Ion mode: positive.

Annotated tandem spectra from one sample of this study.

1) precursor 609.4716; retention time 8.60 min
(79.0542 38) "C6H7+"
(81.0698 93) "C6H9+"
(91.0540 31) "C7H7+"
(93.0697 56) "C7H9+"
(95.0853 100) "C7H11+"
(105.0697 43) "C8H9+"
(107.0853 49) "C8H11+"
(109.1009 60) "C8H13+"
(119.0852 45) "C9H11+"
(121.1009 88)
(123.1165 23) "C9H15+"
(125.0594 31) "C7H9O2+"
(131.0852 50) "C10H11+"
(133.1008 48)
(135.1164 69) "C10H15+"
(145.1008 52)
(147.1165 39)
(149.1321 38) "C11H17+"
(157.1009 25) "C12H13+"
(159.1165 33)
(161.1321 34) "C12H17+"
(163.1478 21) "C12H19+"
(171.1164 33) "C13H15+"
(173.1321 20) "C13H17+"
(175.1476 25) "C13H19+"
(185.1320 33) "C14H17+"
(519.4191 50) "C36H55O2+ (loss of H10O5)"
(537.4293 44) "C36H57O3+ (loss of H8O4)"
-> Ion formula probably C36H65O7+.

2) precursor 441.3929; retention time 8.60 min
(79.0543 23) "C6H7+"
(81.0699 99) "C6H9+"
(83.0855 23) "C6H11+"
(85.0648 16) "C5H9O+"
(91.0541 15) "C7H7+"
(93.0697 48) "C7H9+"
(95.0853 100) "C7H11+"
(97.1010 17) "C7H13+"
(105.0697 25) "C8H9+"
(107.0853 45) "C8H11+"
(109.1010 72) "C8H13+"
(119.0852 23) "C9H11+"
(121.1009 71)
(123.1165 35) "C9H15+"
(133.1008 29)
(135.1165 67) "C10H15+"
(137.1322 15) "C10H17+"
(145.1010 18)
(147.1166 28)
(149.1322 41) "C11H17+"
(159.1167 13)
(161.1320 21) "C12H17+"
(163.1479 25) "C12H19+"
(175.1477 19) "C13H19+"
(177.1634 15) "C13H21+"
(189.1631 14) "C14H21+"
(369.3509 40) "C27H45+ (loss of H8O4)"
(387.3611 20) "C27H47O+ (loss of 3 H2O)"
-> Likely formula C27H52O4 ([M+H]+, ion C27H53O4+).

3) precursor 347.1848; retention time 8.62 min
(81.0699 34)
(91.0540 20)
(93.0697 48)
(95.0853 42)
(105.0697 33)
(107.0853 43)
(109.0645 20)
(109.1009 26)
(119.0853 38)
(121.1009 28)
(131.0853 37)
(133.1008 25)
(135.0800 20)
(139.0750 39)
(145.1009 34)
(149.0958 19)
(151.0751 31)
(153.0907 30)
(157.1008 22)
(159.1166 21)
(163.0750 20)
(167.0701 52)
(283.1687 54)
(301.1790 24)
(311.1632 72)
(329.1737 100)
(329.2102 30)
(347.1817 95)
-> No confident match or formula.

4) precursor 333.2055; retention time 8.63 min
(81.0699 13) "C6H9+"
(93.0697 10) "C7H9+"
(95.0853 16) "C7H11+"
(105.0697 13) "C8H9+"
(107.0853 25) "C8H11+"
(109.1010 11) "C8H13+"
(119.0853 12) "C9H11+"
(121.1009 11)
(131.0853 8) "C10H11+"
(133.1008 15)
(145.1009 13)
(147.1165 10)
(157.1008 9) "C12H13+"
(159.1166 13)
(171.1165 10) "C13H15+"
(173.1321 100) "C13H17+"
(185.1321 10) "C14H17+"
(189.1632 19) "C14H21+"
(199.1476 11) "C15H19+"
(241.1944 26) "C18H25+ (loss of C2H4O4)"
(259.2049 20) "C18H27O+ (loss of C2H2O3)"
(269.1891 14) "C19H25O+ (loss of CH2O2 + H2O)"
(287.0905 14)
(287.1997 25) "C19H27O2+ (loss of CH2O2)"
(297.1838 9) "C20H25O2+ (loss of 2 H2O)"
(315.1572 10)
(315.1946 22) "C20H27O3+ (loss of H2O)"
(333.2043 35) "precursor"
-> Composition C20H29O4+; not identified further. Class: Prenol lipids.

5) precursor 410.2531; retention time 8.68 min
(81.0699 20) "C6H9+"
(93.0699 18) "C7H9+"
(95.0490 17) "C6H7O+"
(95.0853 26) "C7H11+"
(105.0697 19) "C8H9+"
(107.0852 23) "C8H11+"
(109.1011 18) "C8H13+"
(119.0854 20) "C9H11+"
(121.1009 17)
(125.0960 23) "C8H13O+"
(131.0852 17) "C10H11+"
(133.1011 17)
(135.0799 15) "C9H11O+"
(143.1062 15) "C8H15O2+"
(149.0958 18) "C10H13O+"
(210.1121 100) "C11H16NO3+"
(252.1222 31) "C13H18NO4+"
(281.1532 28) "C19H21O2+"
(299.1634 53) "C19H23O3+"
(311.1635 17) "C20H23O3+ (loss of C2H13NO3)"
(311.2003 17) "C21H27O2+ (loss of CH9NO4)"
(329.1734 15) "C20H25O4+ (loss of C2H11NO2)"
(329.2107 20) "C21H29O3+ (loss of CH7NO3)"
(357.2050 32) "C22H29O4+ (loss of 2 H2O + NH3)"
(357.2429 17)
(375.2159 34) "C22H31O5+ (loss of H2O + NH3)"
(375.2545 15)
(378.1545 30)
-> Composition C22H36NO6+; not identified further.

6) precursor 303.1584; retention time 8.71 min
(81.0699 14) "C6H9+"
(83.0855 12) "C6H11+"
(93.0697 9) "C7H9+"
(95.0853 16) "C7H11+"
(105.0697 9) "C8H9+"
(107.0853 16) "C8H11+"
(109.1010 12) "C8H13+"
(119.0854 14) "C9H11+"
(121.1009 11)
(133.1009 14)
(145.1008 10)
(146.0597 9)
(157.1010 9) "C12H13+"
(161.0958 9) "C11H13O+"
(175.1114 9) "C12H15O+"
(201.0905 15) "C13H13O2+"
(202.0984 13) "C13H14O2+•"
(203.1062 25) "C13H15O2+"
(227.1064 14) "C15H15O2+ (loss of C3H8O2)"
(243.1375 16) "C16H19O2+ (loss of C2H4O2)"
(245.1166 60) "C15H17O3+ (loss of C3H6O)"
(257.1531 10) "C17H21O2+ (loss of CH2O2)"
(257.1913 9)
(261.1481 16) "C16H21O3+ (loss of C2H2O)"
(267.1374 9) "C18H19O2+ (loss of 2 H2O)"
(285.1480 17) "C18H21O3+ (loss of H2O)"
(285.1865 59)
(303.1578 100) "precursor"
-> Composition C18H23O4+; not identified further.

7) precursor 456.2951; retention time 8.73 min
(81.0699 32) "C6H9+"
(89.0596 100)
(93.0697 30) "C7H9+"
(95.0853 69) "C7H11+"
(101.0959 48) "C6H13O+"
(105.0698 35) "C8H9+"
(107.0853 49) "C8H11+"
(109.0645 35) "C7H9O+"
(109.1011 62) "C8H13+"
(119.0852 33) "C9H11+"
(121.1007 33)
(123.0801 35) "C8H11O+"
(131.1063 42) "C7H15O2+"
(133.1009 48)
(137.0959 34) "C9H13O+"
(145.1013 27)
(145.1220 58) "C8H17O2+"
(147.1166 28)
(149.0957 31) "C10H13O+"
(151.0753 31) "C9H11O2+"
(159.1167 26)
(161.1320 30) "C12H17+"
(169.0859 46) "C9H13O3+"
(195.1010 30) "C11H15O3+"
(203.1638 36) "C11H23O3+"
(213.1115 30) "C11H17O4+"
(385.2359 54) "C24H33O4+ (loss of H9NO3)"
(403.2465 59) "C24H35O5+ (loss of 2 H2O + NH3)"
-> Composition C24H42NO7+; not identified further.

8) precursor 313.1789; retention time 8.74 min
(79.0542 12) "C6H7+"
(81.0335 40) "C5H5O+"
(81.0698 26) "C6H9+"
(93.0697 27) "C7H9+"
(95.0489 18) "C6H7O+"
(95.0854 32) "C7H11+"
(105.0696 18) "C8H9+"
(107.0853 25) "C8H11+"
(109.1010 22) "C8H13+"
(119.0853 18) "C9H11+"
(121.0645 14) "C8H9O+"
(121.1009 29)
(131.0852 16) "C10H11+"
(133.1008 16)
(135.0800 12) "C9H11O+"
(145.1009 17)
(147.0801 12) "C10H11O+"
(147.1165 13)
(149.0958 12) "C10H13O+"
(159.1166 12)
(163.0751 16) "C10H11O2+"
(163.1114 19) "C11H15O+"
(175.1114 41) "C12H15O+"
(177.0906 15) "C11H13O2+"
(249.1629 13) "C19H21+ (loss of CH2O2 + H2O)"
(267.1737 36) "C19H23O+ (loss of CH2O2)"
(277.1577 14) "C20H21O+ (loss of 2 H2O)"
(295.1691 100) "C20H23O2+ (loss of H2O)"
-> Composition C20H25O3+; not identified further.

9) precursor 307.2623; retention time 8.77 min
(81.0698 32) "C6H9+"
(93.0696 17) "C7H9+"
(95.0853 38) "C7H11+"
(107.0852 28) "C8H11+"
(109.1010 37) "C8H13+"
(111.0801 12) "C7H11O+"
(115.0751 14) "C6H11O2+"
(119.0852 16) "C9H11+"
(121.1009 26)
(123.1165 32) "C9H15+"
(133.1008 14)
(135.1164 17) "C10H15+"
(143.1063 13) "C8H15O2+"
(145.1008 12)
(147.1164 13)
(149.1322 30) "C11H17+"
(159.1165 15)
(161.1321 13) "C12H17+"
(163.1478 100) "C12H19+"
(191.1789 18) "C14H23+"
(201.1632 27)
(229.1582 15)
(231.2101 17) "C17H27+ (loss of C3H8O2)"
(261.1840 14)
(271.2408 21) "C20H31+ (loss of 2 H2O)"
(289.1794 33)
(289.2520 32) "C20H33O+ (loss of H2O)"
(307.2616 25) "precursor"
-> Composition C20H35O2+; not identified further.

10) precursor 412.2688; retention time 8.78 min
(81.0334 12) "C5H5O+"
(81.0698 7) "C6H9+"
(89.0595 10)
(93.0697 6) "C7H9+"
(95.0489 14) "C6H7O+"
(95.0853 11) "C7H11+"
(105.0696 6) "C8H9+"
(107.0852 7) "C8H11+"
(109.1010 8) "C8H13+"
(119.0853 6) "C9H11+"
(121.1009 7)
(131.0852 6) "C10H11+"
(145.1009 7)
(175.1113 8) "C12H15O+"
(177.0906 7) "C11H13O2+"
(189.1267 10) "C13H17O+"
(207.1372 9) "C13H19O2+"
(237.1636 6)
(255.1737 10)
(265.1581 12) "C19H21O+"
(267.1743 8) "C19H23O+"
(283.1682 50) "C19H23O2+"
(285.1840 9) "C19H25O2+"
(295.1683 17) "C20H23O2+"
(301.1786 100) "C19H25O3+"
(313.1787 33) "C20H25O3+ (loss of C2H13NO3)"
(331.1896 16) "C20H27O4+ (loss of C2H11NO2)"
(363.2162 16) "C21H31O5+ (loss of CH7NO)"
-> Likely formula C22H34O6 ([M+NH4]+, ion C22H38NO6+).

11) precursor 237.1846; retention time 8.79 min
(81.0698 35) "C6H9+"
(93.0697 25) "C7H9+"
(95.0853 31) "C7H11+"
(105.0697 25) "C8H9+"
(107.0852 41) "C8H11+"
(109.0645 26) "C7H9O+"
(109.1009 34) "C8H13+"
(119.0851 21) "C9H11+"
(121.1009 28)
(123.1165 22) "C9H15+"
(125.0958 16) "C8H13O+"
(127.1114 70) "C8H15O+"
(133.1008 52)
(135.1164 17) "C10H15+"
(145.1008 39)
(151.1114 100) "C10H15O+ (loss of C5H10O)"
(155.1062 29) "C9H15O2+ (loss of C6H10)"
(159.1165 29)
(161.1322 14) "C12H17+ (loss of C3H8O2)"
(163.1113 21) "C11H15O+ (loss of C4H10O)"
(177.0729 19)
(177.1270 26) "C12H17O+ (loss of C3H8O)"
(177.1632 19) "C13H21+ (loss of C2H4O2)"
(191.1425 18) "C13H19O+ (loss of C2H6O)"
(201.1633 21) "C15H21+ (loss of 2 H2O)"
(219.1381 22)
(219.1737 36) "C15H23O+ (loss of H2O)"
(237.1844 53) "precursor"
-> Composition C15H25O2+; not identified further.

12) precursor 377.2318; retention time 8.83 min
(81.0690 6) "C6H9+"
(93.0697 5) "C7H9+"
(95.0853 9) "C7H11+"
(107.0853 7) "C8H11+"
(109.1010 7) "C8H13+"
(119.0853 8) "C9H11+"
(121.1009 5)
(123.0802 5) "C8H11O+"
(133.1009 6)
(139.0751 6) "C8H11O2+"
(145.1009 12)
(157.1006 5) "C12H13+"
(159.1166 5)
(173.1322 5) "C13H17+"
(185.1321 8) "C14H17+"
(187.1478 100) "C14H19+"
(199.1476 12) "C15H19+"
(213.1632 5) "C16H21+"
(222.9809 9)
(239.1430 6)
(257.1530 10) "C17H21O2+"
(295.2043 8) "C21H27O+ (loss of CH6O4)"
(303.8967 16)
(313.2147 32) "C21H29O2+ (loss of CH2O2 + H2O)"
(315.2302 5) "C21H31O2+ (loss of CH2O3)"
(341.2139 5)
(359.2241 8)
(377.2325 25) "precursor"
-> Composition C22H33O5+; not identified further.

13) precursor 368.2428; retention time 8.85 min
(107.0853 28) "C8H11+"
(121.1009 5)
(149.0958 8) "C10H13O+"
(159.1376 6) "C9H19O2+"
(167.1064 100) "C10H15O2+"
(269.1889 4) "C19H25O+ (loss of CH9NO4)"
(287.1994 18) "C19H27O2+ (loss of CH7NO3)"
(305.2097 29) "C19H29O3+ (loss of CH5NO2)"
(315.1942 8) "C20H27O3+ (loss of 2 H2O + NH3)"
(333.2050 37) "C20H29O4+ (loss of H2O + NH3)"
(351.2162 8) "C20H31O5+ (loss of NH3)"
-> Composition C20H34NO5+; not identified further.

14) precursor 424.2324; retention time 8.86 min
(81.0699 20) "C6H9+"
(85.0647 15) "C5H9O+"
(93.0696 20) "C7H9+"
(95.0853 28) "C7H11+"
(105.0697 14) "C8H9+"
(107.0853 22) "C8H11+"
(109.1010 20) "C8H13+"
(111.0438 78) "C6H7O2+"
(119.0852 20) "C9H11+"
(121.1009 18)
(133.1007 14)
(145.1009 15)
(147.0797 13) "C10H11O+"
(149.0959 13) "C10H13O+"
(157.1010 15) "C12H13+"
(159.1163 15)
(187.1112 13) "C13H15O+"
(239.1995 15) "C15H27O2+"
(269.1526 13)
(279.1365 14) "C19H19O2+"
(297.1479 45) "C19H21O3+"
(315.1580 16) "C19H23O4+"
(325.1431 27) "C20H21O4+ (loss of C2H13NO3)"
(343.1541 27) "C20H23O5+ (loss of C2H11NO2)"
(371.2213 21)
(375.1791 100) "C21H27O6+ (loss of CH7NO)"
(389.2312 21)
(389.2859 15)
-> Likely formula C22H30O7 ([M+NH4]+, ion C22H34NO7+).

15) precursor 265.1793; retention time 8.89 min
(81.0698 19) "C6H9+"
(93.0697 16) "C7H9+"
(95.0853 26) "C7H11+"
(99.0438 14) "C5H7O2+"
(105.0696 15) "C8H9+"
(107.0853 23) "C8H11+"
(109.1010 21) "C8H13+"
(119.0853 21) "C9H11+"
(121.1008 20)
(123.0801 16) "C8H11O+"
(131.0852 13) "C10H11+"
(133.1008 16)
(135.0801 48) "C9H11O+"
(145.1008 21)
(147.1165 13)
(159.1165 20)
(187.1114 20) "C13H15O+ (loss of C3H10O2)"
(187.1476 14) "C14H19+ (loss of C2H6O3)"
(201.1633 17) "C15H21+ (loss of CH2O2 + H2O)"
(205.1216 18) "C13H17O2+ (loss of C3H8O)"
(205.1584 14) "C14H21O+ (loss of C2H4O2)"
(219.1736 18) "C15H23O+ (loss of CH2O2)"
(223.1116 25)
(229.1221 15)
(229.1580 19) "C16H21O+ (loss of 2 H2O)"
(247.1324 30)
(247.1689 64) "C16H23O2+ (loss of H2O)"
(265.1793 100) "precursor"
-> Composition C16H25O3+; not identified further.

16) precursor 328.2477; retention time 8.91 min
(81.0699 32) "C6H9+"
(83.0855 20) "C6H11+"
(93.0697 28) "C7H9+"
(95.0853 79) "C7H11+"
(99.0438 21) "C5H7O2+"
(101.0594 21) "C5H9O2+"
(105.0696 22) "C8H9+"
(107.0853 40) "C8H11+"
(109.1010 42) "C8H13+"
(113.0958 72) "C7H13O+"
(119.0853 22) "C9H11+"
(121.1009 35)
(133.1008 25)
(135.1165 22) "C10H15+"
(140.1066 27)
(149.1322 47) "C11H17+"
(158.1172 100) "C8H16NO2+"
(167.1064 22) "C10H15O2+"
(173.1322 21) "C13H17+"
(176.1277 44) "C8H18NO3+"
(183.1014 52) "C10H15O3+"
(265.1792 25) "C16H25O3+ (loss of C2H9NO)"
(275.1996 69) "C18H27O2+ (loss of 2 H2O + NH3)"
(293.1165 23)
(293.1738 31)
(293.2101 77) "C18H29O3+ (loss of H2O + NH3)"
(310.1834 38)
(311.2208 36) "C18H31O4+ (loss of NH3)"
-> Composition C18H34NO4+; not identified further.

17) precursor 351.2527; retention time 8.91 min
(81.0698 30) "C6H9+"
(93.0696 32) "C7H9+"
(95.0853 49) "C7H11+"
(105.0696 37) "C8H9+"
(107.0853 78) "C8H11+"
(109.1009 77) "C8H13+"
(119.0852 49) "C9H11+"
(121.1008 39)
(125.0957 29) "C8H13O+"
(127.1114 100) "C8H15O+"
(131.0851 28) "C10H11+"
(133.1008 45)
(137.0958 28) "C9H13O+"
(145.1008 60)
(147.1165 36)
(155.1062 44) "C9H15O2+"
(159.1166 28)
(163.1113 42) "C11H15O+"
(173.1320 39) "C13H17+"
(175.1477 62) "C13H19+"
(177.1270 32) "C12H17O+"
(197.1319 38)
(283.2043 34) "C20H27O+ (loss of CH8O3)"
(287.1994 28) "C19H27O2+ (loss of C2H8O2)"
(315.1943 27)
(315.2311 33) "C21H31O2+ (loss of 2 H2O)"
(333.2035 41)
(333.2420 45) "C21H33O3+ (loss of H2O)"
-> Composition C21H35O4+; not identified further.

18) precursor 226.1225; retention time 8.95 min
(91.0540 100) "C7H7+"
(148.0753 9) "C9H10NO+ (loss of C6H6)"
(181.1007 11) "C14H13+ (loss of CH3NO)"
(226.1222 18) "precursor"
-> Composition C15H16NO+; not identified further.

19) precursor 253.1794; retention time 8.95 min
(81.0698 44) "C6H9+"
(85.0647 34) "C5H9O+"
(93.0697 24) "C7H9+"
(95.0853 34) "C7H11+"
(99.0438 18) "C5H7O2+"
(105.0696 17) "C8H9+"
(107.0853 32) "C8H11+"
(109.0645 24) "C7H9O+"
(109.1009 48) "C8H13+"
(119.0852 60) "C9H11+"
(121.1009 100)
(123.0801 14) "C8H11O+"
(127.0750 49) "C7H11O2+"
(133.1008 25)
(135.1165 22) "C10H15+"
(137.0958 16) "C9H13O+"
(147.1165 16)
(157.1009 15) "C12H13+ (loss of C3H12O3)"
(159.1166 32)
(175.1116 20) "C12H15O+ (loss of C3H10O2)"
(175.1477 41) "C13H19+ (loss of C2H6O3)"
(177.1270 17) "C12H17O+ (loss of C3H8O2)"
(179.1062 15) "C11H15O2+ (loss of C4H10O)"
(189.1633 22) "C14H21+ (loss of CH2O2 + H2O)"
(199.1476 30) "C15H19+ (loss of 3 H2O)"
(217.1584 37) "C15H21O+ (loss of 2 H2O)"
(235.1688 63) "C15H23O2+ (loss of H2O)"
(253.1809 13) "precursor"
-> Composition C15H25O3+; not identified further.

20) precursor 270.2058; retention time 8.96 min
(81.0698 24) "C6H9+"
(85.0646 15) "C5H9O+"
(93.0696 10) "C7H9+"
(95.0853 15) "C7H11+"
(99.0438 18) "C5H7O2+"
(101.0594 9) "C5H9O2+"
(107.0852 15) "C8H11+"
(109.0645 11) "C7H9O+"
(109.1009 29) "C8H13+"
(119.0852 35) "C9H11+"
(121.1008 77)
(127.0750 39) "C7H11O2+"
(133.1007 12)
(135.1164 10) "C10H15+"
(137.0957 9) "C9H13O+"
(139.1113 9) "C9H15O+"
(157.1008 10) "C12H13+"
(159.1165 22)
(173.1321 7) "C13H17+ (loss of C2H11NO3)"
(175.1114 18) "C12H15O+ (loss of C3H13NO2)"
(175.1476 30) "C13H19+ (loss of C2H9NO3)"
(177.1269 11) "C12H17O+ (loss of C3H11NO2)"
(179.1062 11)
(189.1632 10) "C14H21+ (loss of CH7NO3)"
(199.1475 29) "C15H19+ (loss of H9NO3)"
(217.1583 37) "C15H21O+ (loss of 2 H2O + NH3)"
(235.1687 100) "C15H23O2+ (loss of H2O + NH3)"
(253.1791 23) "C15H25O3+ (loss of NH3)"
-> Likely formula C15H24O3 ([M+NH4]+, ion C15H28NO3+).

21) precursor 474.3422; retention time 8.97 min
(81.0698 30) "C6H9+"
(93.0696 9) "C7H9+"
(95.0853 29) "C7H11+"
(97.1009 9) "C7H13+"
(105.0696 10) "C8H9+"
(107.0852 26) "C8H11+"
(109.1009 28) "C8H13+"
(119.0852 11) "C9H11+"
(121.1009 19)
(123.1164 14) "C9H15+"
(125.0958 13)
(133.1008 23)
(135.1165 13) "C10H15+"
(137.1321 11) "C10H17+"
(147.1164 14)
(149.1321 26) "C11H17+"
(161.1321 15) "C12H17+"
(163.1478 62) "C12H19+"
(175.1477 30) "C13H19+"
(177.1633 9) "C13H21+"
(187.1476 7) "C14H19+"
(189.1633 11) "C14H21+"
(201.1631 15) "C15H21+"
(215.1791 14) "C16H23+"
(245.2257 27)
(271.2412 100)
(289.2514 42)
(307.2617 7) "C20H35O2+"
-> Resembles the [M+NH4]+ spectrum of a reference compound (C=C1C(OC2OCC(O)C(O)C2O)CC2C(C)(C)C(O)CCC2(C)C1CCC(C)=CCO, m/z 472.3269); the precursor differs by +H2. Likely C25H44O7, observed as [M+NH4]+. The formula is firmer than the structure.

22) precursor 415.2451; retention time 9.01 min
(81.0698 12) "C6H9+"
(83.0855 34) "C6H11+"
(98.9839 54) "H4O4P+"
(101.0959 46) "C6H13O+"
(117.0907 5) "C6H13O2+"
(124.9995 26) "C2H6O4P+"
(143.0101 97) "C2H8O5P+"
(155.0100 6) "C3H8O5P+"
(169.0257 5) "C4H10O5P+"
(187.0363 4) "C4H12O6P+"
(197.0569 18) "C6H14O5P+"
(199.0725 100) "C6H16O5P+"
(225.0883 7) "C8H18O5P+"
(243.0986 95) "C8H20O6P+"
(297.1451 49) "C12H26O6P+"
(299.1606 29) "C12H28O6P+"
(315.1555 17) "C12H28O7P+"
(343.1872 20) "C14H32O7P+ (loss of C4H8O)"
(397.2353 16) "C18H38O7P+ (loss of H2O)"
(415.2491 20) "precursor"
-> Level 3: C18H39O8P | [M+H]+ | CCCCOCCOP(=O)(OCCOCCCC)OCCOCCC(C)O or isomer
